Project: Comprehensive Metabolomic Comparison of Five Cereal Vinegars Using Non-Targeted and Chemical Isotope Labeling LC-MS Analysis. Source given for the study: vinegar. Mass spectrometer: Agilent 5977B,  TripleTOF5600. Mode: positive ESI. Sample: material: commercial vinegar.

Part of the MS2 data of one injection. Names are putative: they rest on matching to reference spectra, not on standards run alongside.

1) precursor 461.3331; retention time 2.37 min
strong (>30%): 231.1693 [C11H23N2O3+] 86.0978 [C5H12N+]
medium (5-30%): 229.1537 [C11H21N2O3+] 233.1503 [C10H21N2O4+] 116.0715 [C5H10NO2+]
weak (<5%): 185.1647 [C10H21N2O+] 69.0715 230.1526 227.0787 118.0858 74.0611 415.0572 70.0656 187.1390 72.0846 132.1005 213.1625
Assignment: Ion formula C22H45N4O6+; adduct and structure open. Confidence 1.00.

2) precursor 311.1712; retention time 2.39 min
strong (>30%): 110.0729 156.0771 [C6H10N3O2+ (loss of C8H13NO2)] 86.0990
medium (5-30%): 93.0439 [C5H5N2+] 128.1025 83.0604 [C4H7N2+] 69.0695 [C5H9+] 131.0035 95.0609 [C5H7N2+] 81.0484
weak (<5%): 73.0478 139.0434 111.0607 191.0014 82.0520 56.0489 83.0721 56.0561
Assignment: Likely formula C14H22N4O4 ([M+H]+, ion C14H23N4O4+). Class: Carboxylic acids and derivatives. Confidence 0.98.

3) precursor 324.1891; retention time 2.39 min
strong (>30%): 324.1898 [C14H27N3NaO4+ precursor]
medium (5-30%): 253.1510 [C11H22N2NaO3+ (loss of C3H5NO)] 120.0803 [C8H10N+] 70.0669 181.0963 164.0659 [C4H10N3O4+ (loss of C10H17Na)] 103.0506 [C3H7N2O2+] 84.0473 306.1422 140.0675 225.1282
weak (<5%): 112.0431 116.0749 283.0341 136.0806 235.1433 195.1192 159.0790 [C9H12NaO+ (loss of C5H15N3O3)]
Assignment: Likely formula C14H27N3O4 ([M+Na]+, ion C14H27N3NaO4+). This ion alone may not settle the call. Confidence 0.92.

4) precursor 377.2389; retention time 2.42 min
strong (>30%): 189.1230 [C8H17N2O3+ (loss of C8H16N2O3)] 143.1176 [C7H15N2O+] 132.1022 [C6H14NO2+] 86.0978
medium (5-30%): 171.1118
Assignment: Ion formula C16H33N4O6+; adduct and structure open. Confidence 0.98.

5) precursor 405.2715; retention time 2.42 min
strong (>30%): 203.1380 [C9H19N2O3+] 132.1021 [C6H14NO2+]
medium (5-30%): 189.1231 [C8H17N2O3+] 72.0829 157.1325 86.0972 [C5H12N+] 143.1104 131.0032
weak (<5%): 267.0882 84.0519 143.1213 55.0578 70.0643 267.1078 248.0846 243.1194 56.0553
Assignment: Ion formula C18H37N4O6+; adduct and structure open. Confidence 0.93.

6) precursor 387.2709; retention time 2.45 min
strong (>30%): 387.2723 [C17H35N6O4+ precursor]
medium (5-30%): 211.1544 [C10H19N4O+ (loss of C7H16N2O3)] 70.0681 370.2475 [C17H32N5O4+ (loss of NH3)] 274.1880 [C11H24N5O3+ (loss of C6H11NO)] 169.1362 196.1415 [C5H18N5O3+ (loss of C12H17NO)] 140.0860 175.1200 [C6H15N4O2+] 257.1637 228.1831 [C10H22N5O+ (loss of C7H13NO3)] 173.0898
weak (<5%): 157.1059 86.0987 257.1481 [C10H19N5O3+•] 155.0779 127.0861 [C6H11N2O+] 208.0824 [C8H10N5O2+ (loss of C9H25NO2)]
Assignment: Likely formula C17H34N6O4 ([M+H]+, ion C17H35N6O4+). Class: Polypeptides. Confidence 0.95.
Candidates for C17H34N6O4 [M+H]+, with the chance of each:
Arg-Val-Ile, CCC(C)C(NC(=O)C(NC(=O)C(N)CCCN=C(N)N)C(C)C)C(=O)O: 16%
Arg-Val-Leu, CC(C)CC(NC(=O)C(NC(=O)C(N)CCCN=C(N)N)C(C)C)C(=O)O: 5%
something else: 79%

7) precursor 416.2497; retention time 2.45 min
strong (>30%): 189.1237 [C8H17N2O3+] 211.1087 [C10H15N2O3+] 143.1178 [C7H15N2O+] 132.1011 86.0979
medium (5-30%): 228.1352 [C10H18N3O3+ (loss of C8H16N2O3)] 169.0976 [C8H13N2O2+] 141.1043 171.1111
weak (<5%): 113.1069 113.0406 228.0719 85.0414 254.1181 211.1340 113.0304 70.0675 120.0863
Assignment: Likely formula C18H33N5O6 ([M+H]+, ion C18H34N5O6+). Class: Polypeptides. Confidence 0.99.

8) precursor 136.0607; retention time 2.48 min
strong (>30%): 119.0344 [C5H3N4+ (loss of NH3)] 136.0585 92.0266 65.0148
medium (5-30%): 67.0305 68.9812 65.0388 55.0333 109.0071 77.0128 94.0407 [C4H4N3+ (loss of CH2N2)] 72.9366
weak (<5%): 118.0651 91.0499 77.0388 109.0518 [C4H5N4+ (loss of HCN)] 51.0239
Assignment: Neutral formula C5H5N5 ([M+H]+); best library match Adenine, SMILES Nc1ncnc2[nH]cnc12.

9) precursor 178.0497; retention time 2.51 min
strong (>30%): 178.0509 [C9H8NO3+ precursor] 132.0455 [C8H6NO+ (loss of CH2O2)] 160.0405 [C9H6NO2+ (loss of H2O)]
medium (5-30%): 77.0396 [C6H5+ (loss of C3H3NO3)] 105.0335 [C7H5O+ (loss of C2H3NO2)] 51.0279 68.9965 [C3HO2+ (loss of C6H7NO)] 132.0018 108.0541 132.0740 62.9837 93.0369 88.9953
weak (<5%): 110.0629 65.0393 [C5H5+ (loss of C4H3NO3)] 56.9685 72.9406 105.0393
Assignment: Likely formula C9H7NO3 ([M+H]+, ion C9H8NO3+). Confidence 0.93.
Candidates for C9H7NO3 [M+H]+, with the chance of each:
4,8-dihydroxy-1H-quinolin-2-one, O=c1cc(O)c2cccc(O)c2[nH]1: 9%
4,6-dihydroxy-1H-quinolin-2-one, O=c1cc(O)c2cc(O)ccc2[nH]1: 6%
something else: 85%

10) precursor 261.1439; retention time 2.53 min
strong (>30%): 84.0452 [C4H6NO+ (loss of C7H15NO4)] 86.0967 [C5H12N+ (loss of C6H9NO5)] 197.1262 132.1012 [C6H14NO2+ (loss of C5H7NO3)]
medium (5-30%): 243.1335 [C11H19N2O4+ (loss of H2O)] 102.0559 [C4H8NO2+ (loss of C7H13NO3)] 56.0529 195.0745 129.0668 [C5H9N2O2+ (loss of C6H12O3)] 131.0030 141.0659 [C6H9N2O2+ (loss of C5H12O3)] 152.1035
weak (<5%): 139.0436 225.1252 [C11H17N2O3+ (loss of 2 H2O)] 167.0792 119.0501 114.0917 85.0358
Assignment: Likely formula C11H20N2O5 ([M+H]+, ion C11H21N2O5+). Class: Carboxylic acids and derivatives. Confidence 0.96.
Candidates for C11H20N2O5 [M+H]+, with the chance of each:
glutamylisoleucine, CCC(C)C(NC(=O)C(N)CCC(=O)O)C(=O)O: 43%
Glu-Leu, CC(C)CC(NC(=O)C(N)CCC(=O)O)C(=O)O: 3%
gamma-Glu-Ile, CCC(C)C(NC(=O)CCC(N)C(=O)O)C(=O)O: 3%
something else: 51%

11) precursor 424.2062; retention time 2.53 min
strong (>30%): 136.0772 [C8H10NO+] 249.1585 [C14H21N2O2+ (loss of C6H9NO5)]
medium (5-30%): 277.1527 262.0922 [C10H16NO7+ (loss of C10H14N2)] 86.0976 [C5H12N+] 119.0496 [C8H7O+] 220.1181 [C9H18NO5+] 378.0688 406.1710
weak (<5%): 116.0709 91.0566 148.0545 244.0820 84.0504
Assignment: Likely formula C20H29N3O7 ([M+H]+, ion C20H30N3O7+). Class: Polypeptides. Confidence 0.94.
Candidates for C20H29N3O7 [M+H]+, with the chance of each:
Tyr-Leu-Glu, CC(C)CC(NC(=O)C(N)Cc1ccc(O)cc1)C(=O)NC(CCC(=O)O)C(=O)O: 49%
Tyr-Ile-Glu, CCC(C)C(NC(=O)C(N)Cc1ccc(O)cc1)C(=O)NC(CCC(=O)O)C(=O)O: 5%
Tyr-Glu-Leu, CC(C)CC(NC(=O)C(CCC(=O)O)NC(=O)C(N)Cc1ccc(O)cc1)C(=O)O: 3%
something else: 43%

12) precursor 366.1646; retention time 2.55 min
strong (>30%): 120.0816 [C8H10N+] 191.1211 223.1564 [C13H21NO2+•]
medium (5-30%): 251.1511 110.0716 [C5H8N3+] 366.1683 [C17H24N3O6+ precursor] 219.1131 [C12H15N2O2+ (loss of C5H9NO4)] 178.1367 [C12H18O+•] 295.1216 103.0525 88.0205 148.0624 83.0595 [C4H7N2+] 86.0968 [C5H12N+] 201.0602
weak (<5%): 95.0615 110.0646 249.1026
Assignment: Likely formula C17H23N3O6 ([M+H]+, ion C17H24N3O6+). Confidence 0.94.
Candidates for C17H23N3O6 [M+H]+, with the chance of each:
Ala-Phe-Glu, CC(N)C(=O)NC(Cc1ccccc1)C(=O)NC(CCC(=O)O)C(=O)O: 13%
Phe-Ala-Glu, CC(NC(=O)C(N)Cc1ccccc1)C(=O)NC(CCC(=O)O)C(=O)O: 7%
something else: 80%

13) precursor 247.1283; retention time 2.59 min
strong (>30%): 86.0977 [C5H12N+ (loss of C5H7NO5)] 74.0251 201.1228 [C9H17N2O3+ (loss of CH2O2)]
medium (5-30%): 70.0295 [C3H4NO+ (loss of C7H15NO4)] 132.1016 [C6H14NO2+ (loss of C4H5NO3)] 155.1161 184.0983 [C9H14NO3+ (loss of CH5NO2)] 247.1280 [C10H19N2O5+ precursor]
weak (<5%): 69.0734 138.0903 88.0392 [C3H6NO2+ (loss of C7H13NO3)] 72.0819 141.1054 96.0827 183.1121 73.0662 130.0873 118.9176
Assignment: Likely formula C10H18N2O5 ([M+H]+, ion C10H19N2O5+). Confidence 0.98.
Candidates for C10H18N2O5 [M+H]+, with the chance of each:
beta-Aspartylleucine, CC(C)CC(NC(=O)CC(N)C(=O)O)C(=O)O: 43%
Asp-Ile, CCC(C)C(NC(=O)C(N)CC(=O)O)C(=O)O: 3%
something else: 54%

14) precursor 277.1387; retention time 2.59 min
strong (>30%): 144.1021 [C7H14NO2+ (loss of C4H7NO4)] 72.0827
medium (5-30%): 55.0568 235.1689 72.0476 167.0007
weak (<5%): 123.0087 185.0099 106.0517 172.0999 60.0446 185.0197 167.0708 98.0954 259.1278 115.9598 156.8871 128.8934
Assignment: Likely formula C11H20N2O6 ([M+H]+, ion C11H21N2O6+). Confidence 0.97.

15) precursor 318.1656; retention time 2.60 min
strong (>30%): 173.1281 [C8H17N2O2+ (loss of C5H7NO4)] 72.0826 130.0482 144.1021 [C7H14NO2+ (loss of C6H10N2O4)] 147.0772 [C5H11N2O3+ (loss of C8H13NO3)]
medium (5-30%): 84.0456 [C4H6NO+] 201.1247 [C9H17N2O3+ (loss of C4H7NO3)] 128.1080 [C7H14NO+ (loss of C6H10N2O5)] 101.0708 [C4H9N2O+] 55.0582 74.0608 [C3H8NO+] 56.0523 172.0952
weak (<5%): 129.1054 110.0982 272.1701 102.0541 70.0696
Assignment: Likely formula C13H23N3O6 ([M+H]+, ion C13H24N3O6+). Confidence 0.94.

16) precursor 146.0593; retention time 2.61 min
strong (>30%): 128.0508 [C9H6N+ (loss of H2O)] 91.0529 77.0389 [C6H5+ (loss of C3H3NO)]
medium (5-30%): 65.0425 146.0604 [C9H8NO+ precursor] 117.0544 62.9838 89.0372 101.0374 51.0242 [C4H3+ (loss of C5H5NO)] 55.9378 55.0550 70.0673 51.0304
weak (<5%): 72.9369 72.9444
Assignment: Ion formula C9H8NO+; adduct and structure open. Confidence 0.99.

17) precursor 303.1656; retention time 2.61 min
strong (>30%): 86.0971 [C5H12N+] 132.1003 110.0208 223.1076 [C11H15N2O3+ (loss of CH8N2O2)] 143.1184 [C7H15N2O+ (loss of C5H8N2O4)] 189.1197 87.0537
medium (5-30%): 127.0501 [C5H7N2O2+ (loss of C7H16N2O3)] 115.0515 [C4H7N2O2+ (loss of C8H16N2O3)] 227.1018 [C10H15N2O4+ (loss of C2H8N2O)] 189.1290 257.1576 155.0392 285.1564 [C12H21N4O4+ (loss of H2O)] 209.0261 85.0414 70.0657 [C4H8N+] 269.1113
Assignment: Likely formula C12H22N4O5 ([M+H]+, ion C12H23N4O5+). Confidence 0.92.
Candidates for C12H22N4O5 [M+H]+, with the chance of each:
Asn-Gly-Ile, CCC(C)C(NC(=O)CNC(=O)C(N)CC(N)=O)C(=O)O: 11%
Asn-Gly-Leu, CC(C)CC(NC(=O)CNC(=O)C(N)CC(N)=O)C(=O)O: 6%
something else: 83%

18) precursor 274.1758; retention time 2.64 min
strong (>30%): 158.0815 [C7H12NO3+ (loss of C5H12N2O)] 72.0830 129.1026 [C6H13N2O+ (loss of C6H11NO3)] 84.0456 [C4H6NO+ (loss of C8H18N2O3)] 175.1080 [C7H15N2O3+ (loss of C5H9NO)]
medium (5-30%): 55.0573 157.0979 [C7H13N2O2+ (loss of C5H11NO2)] 201.0449 56.0526
weak (<5%): 130.0859 [C6H12NO2+ (loss of C6H12N2O2)] 57.0606 118.0901 130.0527 101.0737 83.0616 77.0393 211.1081 70.0673
Assignment: Likely formula C12H23N3O4 ([M+H]+, ion C12H24N3O4+). Class: Carboxylic acids and derivatives. Confidence 0.97.
Candidates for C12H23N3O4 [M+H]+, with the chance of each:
CCNC(=O)CCC(NC(=O)C(N)C(C)C)C(=O)O: 16%
CCOC(=O)C(CCC(N)=O)NC(=O)C(N)C(C)C (in silico): 5%
something else: 79%

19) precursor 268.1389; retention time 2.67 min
strong (>30%): 187.0612 [C8H11O5+ (loss of C2H11NO2)] 127.0394 [C6H7O3+ (loss of C4H15NO4)] 205.0689 85.0295 [C4H5O2+ (loss of C6H17NO5)] 69.0360 109.0292 [C6H5O2+ (loss of C4H17NO5)] 145.0493 [C6H9O4+ (loss of C4H13NO3)] 81.0360
medium (5-30%): 97.0304 99.0439 [C5H7O2+ (loss of C5H15NO5)] 73.0300 61.0301 53.0421 133.0483 57.0345 [C3H5O+] 55.0214 71.0513 169.0436
Assignment: Likely formula C10H18O7 ([M+NH4]+, ion C10H22NO7+). Class: Organooxygen compounds. Confidence 0.99.
Candidates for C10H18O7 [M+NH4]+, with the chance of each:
CCOC1OC(COC(C)=O)C(O)C(O)C1O (in silico): 12%
something else: 88%

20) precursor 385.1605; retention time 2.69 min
strong (>30%): 301.1172 [C16H17N2O4+ (loss of CH8O4)] 255.1132 [C15H15N2O2+ (loss of C2H10O6)]
medium (5-30%): 349.1365 120.0820 [C8H10N+] 166.0864 [C9H12NO2+] 331.1320 223.1082 [C11H15N2O3+ (loss of C6H10O5)] 108.0459 303.1314 138.0564 [C7H8NO2+] 81.0347 [C5H5O+] 177.1027 [C10H13N2O+] 285.1240 [C16H17N2O3+ (loss of CH8O5)] 244.1000
weak (<5%): 313.1195 [C17H17N2O4+ (loss of H8O4)] 140.0701 [C7H10NO2+] 156.0634 132.0816 [C9H10N+]
Assignment: Likely formula C17H24N2O8 ([M+H]+, ion C17H25N2O8+). Confidence 0.97.

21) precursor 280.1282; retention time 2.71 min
strong (>30%): 120.0822 [C8H10N+ (loss of C5H8N2O4)]
medium (5-30%): 150.0274 149.0247 [C8H5O3+ (loss of C5H13N3O)] 177.1003 103.0548 [C8H7+ (loss of C5H11N3O4)] 234.1122 91.0541 [C7H7+ (loss of C6H11N3O4)] 170.0985
weak (<5%): 130.0659 [C9H8N+ (loss of C4H10N2O4)] 93.0728 188.1090 105.0738 156.0792 119.0737 200.0648 77.0423 121.0310 132.0853
Assignment: Likely formula C13H17N3O4 ([M+H]+, ion C13H18N3O4+). Confidence 0.96.
Candidates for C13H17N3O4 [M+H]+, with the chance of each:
Gly-Phe-Gly, NCC(=O)NC(Cc1ccccc1)C(=O)NCC(=O)O: 26%
something else: 74%

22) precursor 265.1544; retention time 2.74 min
strong (>30%): 145.0284 [C9H5O2+ (loss of C5H16N2O)] 177.0546 [C10H9O3+ feruloyl acylium] 117.0338 [C8H5O+ (loss of C6H16N2O2)] 89.0397 [C7H5+ (loss of C7H16N2O3)]
medium (5-30%): 149.0595 [C9H9O2+ from *C=Cc1ccc(O)c(OC)c1] 134.0369 [C8H6O2+•] 72.0823
weak (<5%): 78.0479 106.0428 265.1530 [C14H21N2O3+ precursor] 63.0259 105.0332 91.0535 [C7H7+ benzyl/tropylium] 77.0400 89.1097 147.0424 248.1283 [C14H18NO3+ (loss of NH3)]
Assignment: Neutral formula C14H20N2O3 ([M+H]+); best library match Feruloylputrescine, SMILES c1c(C=CC(=O)NCCCCN)ccc(O)c1OC. Class: Phenylpropanoids and polyketides > Cinnamic acids and derivatives.

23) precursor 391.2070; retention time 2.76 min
strong (>30%): 230.1382 [C11H20NO4+ (loss of C6H11NO4)] 307.1656 [C16H23N2O4+ (loss of CH8O4)] 355.1875 [C17H27N2O6+ (loss of 2 H2O)] 149.0234 [C8H5O3+] 373.1938
medium (5-30%): 212.1283 [C11H18NO3+ (loss of C6H13NO5)] 164.1066 [C10H14NO+] 229.1562 [C11H21N2O3+ (loss of C6H10O5)] 391.2109 [C17H31N2O8+ precursor] 337.1772 [C17H25N2O5+ (loss of 3 H2O)] 242.1022 [C11H16NO5+ (loss of C6H15NO3)] 194.1188 [C11H16NO2+ (loss of C6H15NO6)] 116.0705 [C5H10NO2+] 128.1073 [C7H14NO+] 248.1489 [C11H22NO5+ (loss of C6H9NO3)]
weak (<5%): 170.0824 [C8H12NO3+] 170.1154 70.0673
Assignment: Likely formula C17H30N2O8 ([M+H]+, ion C17H31N2O8+). Class: Carboxylic acids and derivatives. Confidence 0.98.
Candidates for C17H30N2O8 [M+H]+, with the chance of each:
CC(C)CC(NCC(=O)C(O)C(O)C(O)CO)C(=O)N1CCCC1C(=O)O (in silico): 15%
something else: 85%

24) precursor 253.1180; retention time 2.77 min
strong (>30%): 120.0806 [C8H10N+ (loss of C4H7NO4)] 166.0862 [C9H12NO2+ (loss of C3H5NO2)]
medium (5-30%): 60.0474 103.0546 207.1122 [C11H15N2O2+ (loss of CH2O2)]
weak (<5%): 77.0403 253.1171 [C12H17N2O4+ precursor] 144.0804 [C10H10N+ (loss of C2H7NO4)] 91.0548 162.0948 149.0599 [C9H9O2+ (loss of C3H8N2O2)] 131.0493 [C9H7O+ (loss of C3H10N2O3)] 235.1082 [C12H15N2O3+ (loss of H2O)] 93.0716 79.0560 132.0838 105.0698 [C8H9+ (loss of C4H8N2O4)] 87.0584
Assignment: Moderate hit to Ser-phe, NC(CO)C(=O)NC(Cc1ccccc1)C(=O)O; C12H16N2O4 as [M+H]+. The formula is firmer than the structure. Class: Organic acids and derivatives > Carboxylic acids and derivatives.

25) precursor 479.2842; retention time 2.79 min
strong (>30%): 251.1377 251.1051
medium (5-30%): 154.0842 [C6H13NNaO2+] 138.0516 229.1532 [C9H22N2NaO3+]
weak (<5%): 229.1089 86.0985 136.0685 211.1433 270.9515 363.0032 156.0761 247.1142 152.0274
Assignment: Ion formula C22H40N4NaO6+; adduct and structure open. Class: Carboxylic acids and derivatives. Confidence 0.97.

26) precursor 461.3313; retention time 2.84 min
strong (>30%): 231.1704 [C11H23N2O3+] 72.0827
medium (5-30%): 132.1024 [C6H14NO2+] 185.1637 86.0984 229.1574
weak (<5%): 230.1529 55.0576 213.1600 70.0662 117.0690 233.1691 232.1782
Assignment: Ion formula C22H45N4O6+; adduct and structure open. Class: Carboxylic acids and derivatives. Confidence 1.00.

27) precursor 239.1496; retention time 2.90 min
strong (>30%): 134.0963 [C9H12N+ (loss of C2H7N3O2)]
medium (5-30%): 161.1072 [C10H13N2+ (loss of CH6N2O2)] 118.0646 [C8H8N+ (loss of C3H11N3O2)] 221.1408 119.0640 132.0757 117.0593 106.0648 [C7H8N+ (loss of C4H11N3O2)] 197.9503 80.0506 [C5H6N+ (loss of C6H13N3O2)]
weak (<5%): 119.0751 204.1194 94.0656 [C6H8N+ (loss of C5H11N3O2)] 82.0668 104.0465 179.1191 [C10H15N2O+ (loss of CH4N2O)] 70.0672 108.0418
Assignment: Ion formula C11H19N4O2+; adduct and structure open. Confidence 0.93.

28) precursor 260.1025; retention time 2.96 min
strong (>30%): 130.0650 [C9H8N+ (loss of C4H6N2O3)] 242.0911 [C13H12N3O2+ (loss of H2O)] 157.0719 146.0587 128.0475
medium (5-30%): 134.0593 [C8H8NO+ (loss of C5H6N2O2)] 141.0658 [C6H9N2O2+ (loss of C7H5NO)] 158.0590 99.0586 115.0507 [C4H7N2O2+ (loss of C9H7NO)] 77.0366 187.0822 120.0423 117.0575 86.0969 155.0604 [C10H7N2+ (loss of C3H7NO3)]
weak (<5%): 158.0901 56.9653
Assignment: Likely formula C13H13N3O3 ([M+H]+, ion C13H14N3O3+). Confidence 0.94.
Candidates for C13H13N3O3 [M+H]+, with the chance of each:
O=C1NCC(=O)N2C1CC1(O)c3ccccc3NC21 (in silico): 13%
something else: 87%

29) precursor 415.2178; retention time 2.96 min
strong (>30%): 231.0992 [C9H15N2O5+ (loss of C9H16N2O2)] 70.0665
medium (5-30%): 157.1333 [C8H17N2O+] 86.0976 [C5H12N+]
weak (<5%): 415.2122 185.1261 256.1237 343.1039 197.1236 209.1363 343.0544 343.0806 130.9996 116.0698 177.1032
Assignment: Likely formula C18H30N4O7 ([M+H]+, ion C18H31N4O7+). Class: Polypeptides. Confidence 0.99.
